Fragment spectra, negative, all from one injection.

dict(id="F1", charge="1-", precursor=165.0389, peakList=[(59.0123, 134, "C2H3O2-"), (71.0123, 33), (72.9917, 32), (75.0072, 974, "C2H3O3-"), (85.0277, 21), (87.0073, 29), (111.0066, 21), (121.0277, 83), (129.0174, 70, "C5H5O4-"), (147.0281, 164, "C5H7O5-"), (165.0389, 1000, "C5H9O6- (precursor)")])
Composition C5H9O6-; not identified further. Class: Organooxygen compounds. RT = 545 s CE 30.

dict(id="F2", charge="1-", precursor=175.0710, peakList=[(57.0329, 122, "C3H5O-"), (69.0330, 21), (74.0231, 499, "C2H4NO2-"), (85.0278, 151, "C4H5O2-"), (85.0391, 106, "C3H5N2O-"), (87.0437, 143, "C4H7O2-"), (87.0547, 343, "C3H7N2O-"), (101.0226, 120, "C4H5O3-"), (113.0239, 45, "C5H5O3-"), (113.0343, 104, "C4H5N2O2-"), (113.0706, 34), (131.0338, 135, "C5H7O4-"), (131.0444, 1000, "C4H7N2O3-"), (145.0132, 20), (145.0604, 21), (146.9599, 101), (157.0132, 33), (175.0723, 112, "C6H11N2O4- (precursor)")])
C6H11N2O4-; most likely C6H12N2O4 as [M-H]-. No structure assigned. RT = 545 s CE 30.
Ranked candidates for C6H12N2O4 [M-H]-: H-Thr-Gly-OH, CC(O)C(N)C(=O)NCC(=O)O 0.49; Glycyl-dl-threonine, CC(O)C(NC(=O)CN)C(=O)O 0.23; not listed 0.28

dict(id="F3", charge="1-", precursor=371.1182, peakList=[(59.0124, 73, "C2H3O2-"), (85.0280, 53, "C4H5O2-"), (89.0228, 22), (161.0439, 134, "C6H9O5-"), (179.0546, 1000, "C6H11O6-"), (191.0548, 444, "C7H11O6-"), (200.2258, 31), (325.1146, 59)])
Composition C13H23O12-; not identified further. RT = 545 s CE 30.

dict(id="F4", charge="1-", precursor=191.0547, peakList=[(59.0122, 9, "C2H3O2- acetate or sugar cross-ring ion"), (71.0121, 6, "C3H3O2-"), (85.0279, 76, "C4H5O2-"), (87.0072, 19, "C3H3O3-"), (93.0329, 20, "C6H5O-"), (109.0278, 8, "C6H5O2-"), (111.0433, 11, "C6H7O2-"), (127.0384, 28, "C6H7O3-"), (171.0285, 5), (173.0442, 17, "C7H9O5-"), (191.0546, 1000, "C7H11O6- (precursor)")])
Level 2: Quinic acid | C7H12O6 | [M-H]- | OC1(C(=O)O)CC(O)C(O)C(O)C1 Possibly an in-source product of F3. RT = 546 s CE 30.

dict(id="F5", charge="1-", precursor=209.0654, peakList=[(57.0329, 161, "C3H5O-"), (59.0123, 153, "C2H3O2-"), (71.0122, 58, "C3H3O2-"), (85.0279, 574, "C4H5O2-"), (87.0070, 264, "C3H3O3-"), (129.0175, 418, "C5H5O4-"), (131.0332, 60, "C5H7O4-"), (159.0283, 71, "C6H7O5-"), (191.0546, 180, "C7H11O6-"), (209.0654, 1000, "C7H13O7- (precursor)")])
Composition C7H13O7-; not identified further. RT = 546 s CE 30.

dict(id="F6", charge="1-", precursor=177.0390, peakList=[(71.0125, 72, "C3H3O2-"), (72.9916, 201, "C2HO3-"), (75.0071, 594, "C2H3O3-"), (85.0279, 109, "C4H5O2-"), (87.0071, 901, "C3H3O3-"), (89.0229, 875, "C3H5O3-"), (97.0276, 455, "C5H5O2-"), (115.0391, 282, "C5H7O3-"), (129.0189, 68, "C5H5O4-"), (131.0337, 81, "C5H7O4-"), (137.1057, 56), (141.0181, 260, "C6H5O4-"), (159.0285, 686, "C6H7O5-"), (177.0389, 1000, "C6H9O6- (precursor)")])
Composition C6H9O6-; not identified further. RT = 547 s CE 30.

dict(id="F7", charge="1-", precursor=135.0283, peakList=[(59.0123, 93, "C2H3O2-"), (67.9370, 23), (72.9914, 110, "C2HO3-"), (75.0072, 1000, "C2H3O3-"), (75.0468, 22), (89.0224, 25), (102.1135, 21), (135.0283, 317, "C4H7O5- (precursor)")])
Composition C4H7O5-; not identified further. RT = 547 s CE 30.

dict(id="F8", charge="1-", precursor=203.0660, peakList=[(71.0122, 71, "C3H3O2-"), (87.0548, 1000, "C3H7N2O-"), (88.0386, 889, "C3H6NO2-"), (108.0748, 51), (115.0023, 336, "C4H3O4-"), (115.0866, 69, "C5H11N2O-"), (120.1010, 53), (159.0758, 712, "C6H11N2O3-"), (185.0554, 71, "C7H9N2O4-"), (203.0667, 599, "C7H11N2O5- (precursor)")])
Composition C7H11N2O5-; not identified further. RT = 547 s CE 30.

dict(id="F9", charge="1-", precursor=383.1181, peakList=[(191.0547, 1000, "C7H11O6-")])
Composition C14H23O12-; not identified further. RT = 547 s CE 30.

dict(id="F10", charge="1-", precursor=353.0866, peakList=[(135.0437, 137, "C8H7O2-"), (173.0440, 219, "C7H9O5-"), (179.0335, 307, "C9H7O4-"), (191.0547, 1000, "C7H11O6-"), (353.0859, 65, "C16H17O9- (precursor)")])
Chlorogenic Acid, C16H18O9, [M-H]-, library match (level 2). SMILES O=C(C=Cc1ccc(O)c(O)c1)OC1CC(O)(C(=O)O)CC(O)C1O Ambiguous: Cryptochlorogenic acid (O=C(C=Cc1ccc(O)c(O)c1)OC1C(O)CC(O)(C(=O)O)CC1O) fits too. RT = 548 s CE 30.

dict(id="F11", charge="1-", precursor=195.0496, peakList=[(59.0123, 100, "C2H3O2-"), (71.0124, 59, "C3H3O2-"), (75.0072, 694, "C2H3O3-"), (87.0070, 56, "C3H3O3-"), (89.0229, 28), (99.0072, 115, "C4H3O3-"), (129.0179, 286, "C5H5O4-"), (177.0392, 141, "C6H9O6-"), (185.0868, 27), (195.0495, 1000, "C6H11O7- (precursor)")])
C6H12O7, [M-H]-: Gluconic acid or an isomer (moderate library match). O=C(O)C(O)C(O)C(O)C(O)CO. RT = 548 s CE 30.

dict(id="F12", charge="1-", precursor=191.0547, peakList=[(59.0122, 12, "C2H3O2- acetate or sugar cross-ring ion"), (71.0122, 7, "C3H3O2-"), (85.0279, 74, "C4H5O2-"), (87.0072, 18, "C3H3O3-"), (93.0330, 25, "C6H5O-"), (109.0277, 7, "C6H5O2-"), (111.0436, 10, "C6H7O2-"), (127.0385, 27, "C6H7O3-"), (171.0288, 8), (173.0440, 15, "C7H9O5-"), (191.0547, 1000, "C7H11O6- (precursor)")])
Quinic acid, C7H12O6, [M-H]-, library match (level 2). SMILES C1C(O)C(O)C(O)CC1(O)C(=O)O Co-elutes with F10, which gives this ion as a fragment: possibly formed in the source. RT = 549 s CE 30.

dict(id="F13", charge="1-", precursor=267.0712, peakList=[(59.0123, 159, "C2H3O2-"), (71.0123, 184, "C3H3O2-"), (75.0071, 108, "C2H3O3-"), (85.0279, 208, "C4H5O2-"), (87.0072, 86, "C3H3O3-"), (89.0230, 58, "C3H5O3-"), (95.0122, 51, "C5H3O2-"), (99.0072, 49, "C4H3O3-"), (113.0228, 469, "C5H5O3-"), (115.0023, 15), (117.0179, 12), (129.0179, 20, "C5H5O4-"), (131.0335, 11), (175.0230, 32, "C6H7O6-"), (207.0503, 18), (249.0605, 54, "C9H13O8-"), (267.0712, 1000, "C9H15O9- (precursor)")])
Composition C9H15O9-; not identified further. RT = 549 s CE 30.

dict(id="F14", charge="1-", precursor=209.0655, peakList=[(57.0332, 174, "C3H5O-"), (59.0124, 121, "C2H3O2-"), (71.0123, 63, "C3H3O2-"), (85.0278, 707, "C4H5O2-"), (87.0076, 255, "C3H3O3-"), (89.0577, 48), (104.8926, 49), (129.0178, 389, "C5H5O4-"), (131.0336, 97, "C5H7O4-"), (151.0056, 51), (159.0288, 60, "C6H7O5-"), (191.0556, 234, "C7H11O6-"), (209.0657, 1000, "C7H13O7- (precursor)")])
Composition C7H13O7-; not identified further. RT = 550 s CE 30.

dict(id="F15", charge="1-", precursor=216.0977, peakList=[(59.9920, 37), (83.0605, 41), (87.0548, 520, "C3H7N2O-"), (122.1239, 39), (127.0496, 373, "C5H7N2O2-"), (128.0348, 41), (145.0603, 61, "C5H9N2O3-"), (154.0970, 966, "C7H12N3O-"), (172.1084, 160, "C7H14N3O2-"), (180.0762, 199, "C8H10N3O2-"), (198.0410, 62), (198.0869, 842, "C8H12N3O3-"), (216.0979, 1000, "C8H14N3O4- (precursor)")])
Alanyl-l-glutamine, C8H15N3O4, [M-H]-, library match (level 2). SMILES CC(N)C(=O)NC(CCC(N)=O)C(=O)O. RT = 550 s CE 30.

dict(id="F16", charge="1-", precursor=177.0390, peakList=[(57.0331, 87, "C3H5O-"), (71.0123, 62, "C3H3O2-"), (72.9915, 284, "C2HO3-"), (75.0071, 680, "C2H3O3-"), (85.0282, 78, "C4H5O2-"), (87.0071, 785, "C3H3O3-"), (89.0228, 707, "C3H5O3-"), (97.0281, 451, "C5H5O2-"), (105.0179, 71, "C3H5O4-"), (115.0385, 241, "C5H7O3-"), (129.0181, 90, "C5H5O4-"), (131.0336, 67, "C5H7O4-"), (141.0177, 291, "C6H5O4-"), (159.0283, 663, "C6H7O5-"), (162.2048, 56), (177.0387, 1000, "C6H9O6- (precursor)")])
Composition C6H9O6-; not identified further. RT = 550 s CE 30.

dict(id="F17", charge="1-", precursor=135.0283, peakList=[(59.0124, 90, "C2H3O2-"), (71.0123, 36), (72.9916, 97, "C2HO3-"), (75.0072, 1000, "C2H3O3-"), (135.0282, 280, "C4H7O5- (precursor)")])
Composition C4H7O5-; not identified further. RT = 551 s CE 30.

dict(id="F18", charge="1-", precursor=327.0921, peakList=[(110.0554, 127), (124.9291, 113), (135.0284, 1000, "C4H7O5-"), (191.0549, 839, "C7H11O6-")])
Composition C11H19O11-; not identified further. Another ion of the same compound would help confirm this. RT = 551 s CE 30.

dict(id="F19", charge="1-", precursor=353.0866, peakList=[(93.0329, 22), (135.0435, 148, "C8H7O2-"), (161.0232, 21, "C9H5O3-"), (173.0441, 198, "C7H9O5-"), (179.0336, 325, "C9H7O4-"), (191.0547, 1000, "C7H11O6-"), (353.0856, 69, "C16H17O9- (precursor)")])
C16H18O9, seen as [M-H]-. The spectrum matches Chlorogenic Acid, O=C(C=Cc1ccc(O)c(O)c1)OC1CC(O)(C(=O)O)CC(O)C1O (MSI level 2). Ambiguous: Cryptochlorogenic acid (O=C(C=Cc1ccc(O)c(O)c1)OC1C(O)CC(O)(C(=O)O)CC1O) fits too. RT = 551 s CE 30.

dict(id="F20", charge="1-", precursor=371.1182, peakList=[(59.0124, 63, "C2H3O2-"), (71.0124, 25), (85.0281, 38), (161.0438, 175, "C6H9O5-"), (179.0547, 1000, "C6H11O6-"), (191.0546, 499, "C7H11O6-"), (202.2377, 30)])
Composition C13H23O12-; not identified further. RT = 551 s CE 30.

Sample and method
Organism: Homo sapiens
Instrument: Thermo Q Exactive Plus Orbitrap
Study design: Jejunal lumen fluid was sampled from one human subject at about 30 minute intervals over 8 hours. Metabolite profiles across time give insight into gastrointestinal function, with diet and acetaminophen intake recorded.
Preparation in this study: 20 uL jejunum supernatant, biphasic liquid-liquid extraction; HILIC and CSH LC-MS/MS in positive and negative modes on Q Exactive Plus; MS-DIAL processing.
Run details: material: jejunum lumen supernatant; time: time point 13; method: HILIC, negative mode; factor: Time point 13
Data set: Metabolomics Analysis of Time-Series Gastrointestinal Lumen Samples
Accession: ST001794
